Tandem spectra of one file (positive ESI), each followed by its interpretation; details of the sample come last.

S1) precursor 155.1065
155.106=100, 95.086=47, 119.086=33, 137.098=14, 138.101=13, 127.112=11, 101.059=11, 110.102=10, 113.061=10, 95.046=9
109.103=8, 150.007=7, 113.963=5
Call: Ion C9H15O2+, likely [M+H]+ of C9H14O2; structure open. RT 3.7 min.
Peak assignments: 95.086 = C7H11+ (loss of C2H4O2); 101.059 = C5H9O2+ (loss of C4H6); 113.061 = C6H9O2+ (loss of C3H6); 119.086 = C9H11+ (loss of 2 H2O); 127.112 = C8H15O+ (loss of CO); 155.106 = C9H15O2+ precursor
Chance of each structure for C9H14O2 [M+H]+: 0.36 Octahydrocoumarin, trans-(-)-, O=C1CCC2CCCCC2O1; 0.05 5-pent-1-enyloxolan-2-one, CCCC=CC1CCC(=O)O1; 0.04 Boschnialactone, CC1CCC2CC(=O)OCC12; 0.04 Godecke, O=C1CC2(CCCCC2)CO1; 0.51 not listed

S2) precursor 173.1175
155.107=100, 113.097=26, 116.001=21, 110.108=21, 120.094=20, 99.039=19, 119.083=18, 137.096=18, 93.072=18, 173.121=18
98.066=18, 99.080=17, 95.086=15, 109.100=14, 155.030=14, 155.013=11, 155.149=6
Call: Ion C9H17O3+, likely [M+H]+ of C9H16O3; structure open. RT 3.9 min.
Peak assignments: 95.086 = C7H11+ (loss of C2H6O3); 99.080 = C6H11O+ (loss of C3H6O2); 109.100 = C8H13+ (loss of CH2O2 + H2O); 113.097 = C7H13O+ (loss of C2H4O2); 137.096 = C9H13O+ (loss of 2 H2O); 155.107 = C9H15O2+ (loss of H2O)
Chance of each structure for C9H16O3 [M+H]+: 0.06 FA 9:1+1O, O=CCCCCCCCC(=O)O; 0.05 2-(2,2-dimethyloxolan-3-yl)propanoic acid, CC(C(=O)O)C1CCOC1(C)C; 0.05 3-methyl-3-(4-methylidene-1,3-dioxolan-2-yl)butan-1-ol, C=C1COC(C(C)(C)CCO)O1; 0.84 not listed

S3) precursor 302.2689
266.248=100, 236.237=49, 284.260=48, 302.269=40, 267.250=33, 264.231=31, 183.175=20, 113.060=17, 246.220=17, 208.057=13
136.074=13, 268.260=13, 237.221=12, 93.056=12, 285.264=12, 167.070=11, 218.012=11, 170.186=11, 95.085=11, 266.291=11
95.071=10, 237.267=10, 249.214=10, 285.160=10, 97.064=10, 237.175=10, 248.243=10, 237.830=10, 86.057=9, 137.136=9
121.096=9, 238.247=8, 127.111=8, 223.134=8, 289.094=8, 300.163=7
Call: Ion formula probably C17H36NO3+. RT 4.7 min.
Peak assignments: 95.085 = C7H11+; 97.064 = C6H9O+; 113.060 = C6H9O2+; 127.111 = C8H15O+; 183.175 = C12H23O+; 236.237 = C16H30N+ (loss of CH6O3); 237.221 = C16H29O+ (loss of CH7NO2); 266.248 = C17H32NO+ (loss of 2 H2O); 284.260 = C17H34NO2+ (loss of H2O); 302.269 = C17H36NO3+ precursor

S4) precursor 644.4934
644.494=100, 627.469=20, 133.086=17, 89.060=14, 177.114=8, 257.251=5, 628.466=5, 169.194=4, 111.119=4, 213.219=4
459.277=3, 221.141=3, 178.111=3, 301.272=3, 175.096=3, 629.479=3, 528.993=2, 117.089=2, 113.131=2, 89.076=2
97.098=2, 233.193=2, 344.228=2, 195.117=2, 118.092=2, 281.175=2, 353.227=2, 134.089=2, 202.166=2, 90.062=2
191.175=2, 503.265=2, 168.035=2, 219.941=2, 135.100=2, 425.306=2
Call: Composition C32H70NO11+; not identified further. Likely class: Organooxygen compounds. RT 6.8 min.
Peak assignments: 89.060 = C4H9O2+; 113.131 = C8H17+; 133.086 = C6H13O3+; 169.194 = C12H25+; 175.096 = C8H15O4+; 195.117 = C15H15+; 281.175 = C16H25O4+; 301.272 = C18H37O3+; 459.277 = C20H43O11+; 627.469 = C32H67O11+ (loss of NH3); 628.466 = C31H66NO11+ (loss of CH4); 644.494 = C32H70NO11+ precursor

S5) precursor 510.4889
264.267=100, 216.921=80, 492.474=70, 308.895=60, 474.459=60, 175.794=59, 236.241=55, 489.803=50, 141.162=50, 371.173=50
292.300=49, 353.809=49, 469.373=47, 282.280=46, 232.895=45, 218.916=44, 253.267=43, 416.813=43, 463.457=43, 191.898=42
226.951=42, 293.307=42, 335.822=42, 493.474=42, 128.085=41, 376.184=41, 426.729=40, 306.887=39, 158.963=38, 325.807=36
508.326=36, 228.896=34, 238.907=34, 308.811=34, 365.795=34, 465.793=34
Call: ceramide; Cer 32:1;O2; C32H63NO3; [M+H]+. RT 9.8 min.
Peak assignments: 264.267 = C18H34N+; 282.280 = C18H36NO+; 292.300 = C20H38N+; 492.474 = C32H62NO2+ (loss of H2O)

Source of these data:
Species: Homo sapiens
Mass spectrometer: maXis
Treatment: no beauty products
Time: week 1.5
Method: C18 positive ESI, maXis Q-TOF
Clinical group: healthy
Material: skin swab, Foot
Dataset: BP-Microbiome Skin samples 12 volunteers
